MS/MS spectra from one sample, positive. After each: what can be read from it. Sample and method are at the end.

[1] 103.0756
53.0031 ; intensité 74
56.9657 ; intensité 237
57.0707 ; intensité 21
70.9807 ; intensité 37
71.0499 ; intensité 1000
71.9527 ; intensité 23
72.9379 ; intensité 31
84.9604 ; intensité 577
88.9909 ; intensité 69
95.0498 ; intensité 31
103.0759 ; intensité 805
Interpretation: C5H11O2+; most likely C5H10O2 as [M+H]+. No structure assigned.
Ranked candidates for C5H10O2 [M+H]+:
- 0.38 Methyl isobutyrate, COC(=O)C(C)C
- 0.13 Methyl butyrate, CCCC(=O)OC
- 0.49 none of these
Peak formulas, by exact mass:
- 103.0759 = C5H11O2+ precursor
- 71.0499 = C4H7O+ (CH4O lost)

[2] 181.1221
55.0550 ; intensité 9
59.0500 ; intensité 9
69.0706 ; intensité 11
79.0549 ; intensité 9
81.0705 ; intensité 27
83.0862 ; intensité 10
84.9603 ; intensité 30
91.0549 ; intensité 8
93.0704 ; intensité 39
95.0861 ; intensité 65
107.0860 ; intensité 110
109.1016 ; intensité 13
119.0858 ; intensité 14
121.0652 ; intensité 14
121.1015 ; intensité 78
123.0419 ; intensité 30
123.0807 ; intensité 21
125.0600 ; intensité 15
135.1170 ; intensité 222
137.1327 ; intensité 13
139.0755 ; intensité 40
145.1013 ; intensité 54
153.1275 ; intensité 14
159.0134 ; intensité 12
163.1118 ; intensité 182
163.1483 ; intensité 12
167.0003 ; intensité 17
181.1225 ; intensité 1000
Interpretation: [M+H]+, C11H16O2, CC1(C)CCCC2(C)OC(=O)C=C12, Dihydroactinidiolide [level 2].
Peak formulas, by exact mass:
- 181.1225 = C11H17O2+ precursor
- 163.1118 = C11H15O+ (H2O lost)
- 153.1275 = C10H17O+ (CO lost)
- 145.1013 = C11H13+ (2 H2O lost)
- 139.0755 = C8H11O2+ (C3H6 lost)
- 137.1327 = C10H17+ (CO2 lost)
- 135.1170 = C10H15+ (CH2O2 lost)
- 125.0600 = C7H9O2+ (C4H8 lost)
- 123.0807 = C8H11O+ (C3H6O lost)
- 121.1015 = C9H13+ (C2H4O2 lost)
- 121.0652 = C8H9O+ (C3H8O lost)
- 119.0858 = C9H11+ (C2H6O2 lost)
- 109.1016 = C8H13+ (C3H4O2 lost)
- 107.0860 = C8H11+ (C3H6O2 lost)
- 95.0861 = C7H11+ (C4H6O2 lost)
- 93.0704 = C7H9+ (C4H8O2 lost)
- 91.0549 = C7H7+ (C4H10O2 lost)
- 83.0862 = C6H11+ (C5H6O2 lost)
- 81.0705 = C6H9+
- 79.0549 = C6H7+
- 69.0706 = C5H9+
- 59.0500 = C3H7O+
- 55.0550 = C4H7+

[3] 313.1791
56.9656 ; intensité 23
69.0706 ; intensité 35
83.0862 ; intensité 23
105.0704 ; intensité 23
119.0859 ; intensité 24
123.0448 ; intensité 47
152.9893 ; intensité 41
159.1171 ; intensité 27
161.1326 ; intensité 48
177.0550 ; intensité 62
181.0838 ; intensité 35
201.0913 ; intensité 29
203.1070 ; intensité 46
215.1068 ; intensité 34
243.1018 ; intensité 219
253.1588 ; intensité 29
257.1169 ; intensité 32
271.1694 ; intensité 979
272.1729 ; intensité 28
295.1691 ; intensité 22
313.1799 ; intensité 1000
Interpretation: The ion is C20H25O3+.
Peak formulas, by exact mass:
- 313.1799 = C20H25O3+ precursor
- 271.1694 = C18H23O2+ (C2H2O lost)
- 243.1018 = C15H15O3+ (C5H10 lost)
- 203.1070 = C13H15O2+
- 177.0550 = C10H9O3+
- 161.1326 = C12H17+
- 123.0448 = C7H7O2+

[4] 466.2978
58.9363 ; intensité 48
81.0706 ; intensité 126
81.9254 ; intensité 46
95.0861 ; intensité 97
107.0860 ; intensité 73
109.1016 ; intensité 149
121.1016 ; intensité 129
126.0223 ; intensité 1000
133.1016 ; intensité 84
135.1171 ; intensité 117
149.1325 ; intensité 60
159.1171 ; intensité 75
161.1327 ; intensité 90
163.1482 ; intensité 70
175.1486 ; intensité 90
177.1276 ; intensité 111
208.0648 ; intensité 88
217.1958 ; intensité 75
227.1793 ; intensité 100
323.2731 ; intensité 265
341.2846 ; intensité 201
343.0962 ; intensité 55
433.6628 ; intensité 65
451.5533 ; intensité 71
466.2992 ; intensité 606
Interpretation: The ion is C26H44NO4S+.
Peak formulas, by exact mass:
- 466.2992 = C26H44NO4S+ precursor
- 341.2846 = C24H37O+
- 227.1793 = C17H23+
- 217.1958 = C16H25+
- 208.0648 = C7H14NO4S+
- 177.1276 = C12H17O+
- 175.1486 = C13H19+
- 163.1482 = C12H19+
- 161.1327 = C12H17+
- 159.1171 = C12H15+
- 149.1325 = C11H17+
- 135.1171 = C10H15+
- 133.1016 = C10H13+
- 126.0223 = C2H8NO3S+
- 121.1016 = C9H13+
- 109.1016 = C8H13+
- 107.0860 = C8H11+
- 95.0861 = C7H11+
- 81.0706 = C6H9+

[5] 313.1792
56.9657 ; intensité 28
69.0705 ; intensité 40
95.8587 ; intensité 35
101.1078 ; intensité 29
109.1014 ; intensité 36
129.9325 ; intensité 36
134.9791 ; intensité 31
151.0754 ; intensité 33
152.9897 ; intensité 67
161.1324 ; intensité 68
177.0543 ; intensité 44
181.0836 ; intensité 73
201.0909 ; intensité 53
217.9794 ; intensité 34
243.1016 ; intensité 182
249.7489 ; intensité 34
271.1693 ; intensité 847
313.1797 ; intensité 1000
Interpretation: The ion is C20H25O3+.
Peak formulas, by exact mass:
- 313.1797 = C20H25O3+ precursor
- 271.1693 = C18H23O2+ (C2H2O lost)
- 243.1016 = C15H15O3+ (C5H10 lost)
- 201.0909 = C13H13O2+
- 177.0543 = C10H9O3+
- 161.1324 = C12H17+
- 109.1014 = C8H13+
- 69.0705 = C5H9+

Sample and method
Mass spectrometer: Q Exactive
Preparation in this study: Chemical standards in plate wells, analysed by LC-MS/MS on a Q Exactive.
Method: Q Exactive, re-run after instrument repair
Run type: standard
Material: chemical standards (plate 2)
Dataset: MSMS-Chooser - GNPS00002 CORRECT
Accession: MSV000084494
